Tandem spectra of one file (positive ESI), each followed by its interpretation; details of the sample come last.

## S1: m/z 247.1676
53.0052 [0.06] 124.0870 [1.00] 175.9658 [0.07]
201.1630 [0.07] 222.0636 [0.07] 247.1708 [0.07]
Unknown. RT 6.4 min.

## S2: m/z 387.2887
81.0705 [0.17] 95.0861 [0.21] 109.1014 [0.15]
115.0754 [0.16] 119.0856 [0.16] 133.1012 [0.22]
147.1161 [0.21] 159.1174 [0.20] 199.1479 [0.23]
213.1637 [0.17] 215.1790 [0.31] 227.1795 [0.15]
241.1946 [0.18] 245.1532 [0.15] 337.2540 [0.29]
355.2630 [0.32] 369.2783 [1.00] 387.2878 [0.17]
The ion is C25H39O3+. Likely class: Steroids and steroid derivatives. RT 6.4 min.
Assigned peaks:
- 387.2878 = C25H39O3+ (precursor)
- 369.2783 = C25H37O2+ (loss of H2O)
- 355.2630 = C24H35O2+ (loss of CH4O)
- 337.2540 = C24H33O+ (loss of CH6O2)
- 245.1532 = C16H21O2+ (loss of C9H18O)
- 241.1946 = C18H25+ (loss of C7H14O3)
- 227.1795 = C17H23+ (loss of C8H16O3)
- 215.1790 = C16H23+ (loss of C9H16O3)
- 213.1637 = C16H21+ (loss of C9H18O3)
- 199.1479 = C15H19+ (loss of C10H20O3)
- 159.1174 = C12H15+
- 147.1161 = C11H15+
- 133.1012 = C10H13+
- 119.0856 = C9H11+
- 115.0754 = C6H11O2+
- 109.1014 = C8H13+
- 95.0861 = C7H11+
- 81.0705 = C6H9+

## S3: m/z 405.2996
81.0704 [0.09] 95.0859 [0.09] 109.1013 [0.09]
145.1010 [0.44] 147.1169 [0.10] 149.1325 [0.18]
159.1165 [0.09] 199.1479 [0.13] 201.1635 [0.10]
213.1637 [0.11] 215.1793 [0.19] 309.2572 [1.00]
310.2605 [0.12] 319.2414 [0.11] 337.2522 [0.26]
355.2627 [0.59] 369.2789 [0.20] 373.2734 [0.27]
Neutral formula C25H40O4 ([M+H]+); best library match methyl (3alpha)-3-hydroxy-12-oxocholan-24-oate, SMILES C1CC2CC(O)CCC2(C)C2CC(=O)C3(C)C(C(C)CCC(=O)OC)CCC3C12. Belongs to Lipids and lipid-like molecules > Steroids and steroid derivatives. RT 6.4 min.
Assigned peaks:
- 373.2734 = C24H37O3+ (loss of CH4O)
- 369.2789 = C25H37O2+ (loss of 2 H2O)
- 355.2627 = C24H35O2+ (loss of CH6O2)
- 337.2522 = C24H33O+ (loss of CH8O3)
- 319.2414 = C24H31+ (loss of CH10O4)
- 309.2572 = C23H33+ (loss of C2H8O4)
- 215.1793 = C16H23+ (loss of C9H18O4)
- 213.1637 = C16H21+ (loss of C9H20O4)
- 201.1635 = C15H21+
- 199.1479 = C15H19+
- 159.1165 = C12H15+
- 149.1325 = C11H17+
- 147.1169 = C11H15+
- 145.1010 = C11H13+
- 109.1013 = C8H13+
- 95.0859 = C7H11+
- 81.0704 = C6H9+

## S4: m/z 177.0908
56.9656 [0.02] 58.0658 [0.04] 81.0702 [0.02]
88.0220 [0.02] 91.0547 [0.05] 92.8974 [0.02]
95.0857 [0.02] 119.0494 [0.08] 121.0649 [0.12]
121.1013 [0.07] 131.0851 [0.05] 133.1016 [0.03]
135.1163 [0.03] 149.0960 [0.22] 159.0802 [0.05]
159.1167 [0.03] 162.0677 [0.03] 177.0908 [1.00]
The ion is C11H13O2+. RT 6.5 min.
Assigned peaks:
- 177.0908 = C11H13O2+ (precursor)
- 162.0677 = C10H10O2+•
- 159.0802 = C11H11O+ (loss of H2O)
- 149.0960 = C10H13O+ (loss of CO)
- 133.1016 = C10H13+ (loss of CO2)
- 131.0851 = C10H11+ (loss of CH2O2)
- 121.1013 = C9H13+ (loss of C2O2)
- 121.0649 = C8H9O+ (loss of C3H4O)
- 119.0494 = C8H7O+ (loss of C3H6O)
- 95.0857 = C7H11+ (loss of C4H2O2)
- 91.0547 = C7H7+ (loss of C4H6O2)
- 81.0702 = C6H9+ (loss of C5H4O2)

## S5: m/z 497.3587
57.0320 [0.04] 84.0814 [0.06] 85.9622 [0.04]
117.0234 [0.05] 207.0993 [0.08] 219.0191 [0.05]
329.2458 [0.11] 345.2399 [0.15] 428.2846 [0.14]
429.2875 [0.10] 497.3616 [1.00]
No confident match or formula. RT 6.4 min.

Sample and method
Organism or sample type: Rattus norvegicus
Instrument: Q Exactive
Study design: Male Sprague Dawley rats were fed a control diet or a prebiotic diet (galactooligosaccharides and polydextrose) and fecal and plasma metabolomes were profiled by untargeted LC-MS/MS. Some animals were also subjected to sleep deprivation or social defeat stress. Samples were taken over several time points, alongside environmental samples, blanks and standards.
Sample metadata: method: C18 reverse phase, positive mode, Q Exactive; material: feces; latitude and longitude as deposited: 42.06 N, 87.67 W; time: time point 2; treatment: prebiotic diet (GOS and polydextrose); strain: Sprague Dawley; extract: methanol-water methanol-water (1:1)
Title: ONR Primary - Stool and Plasma
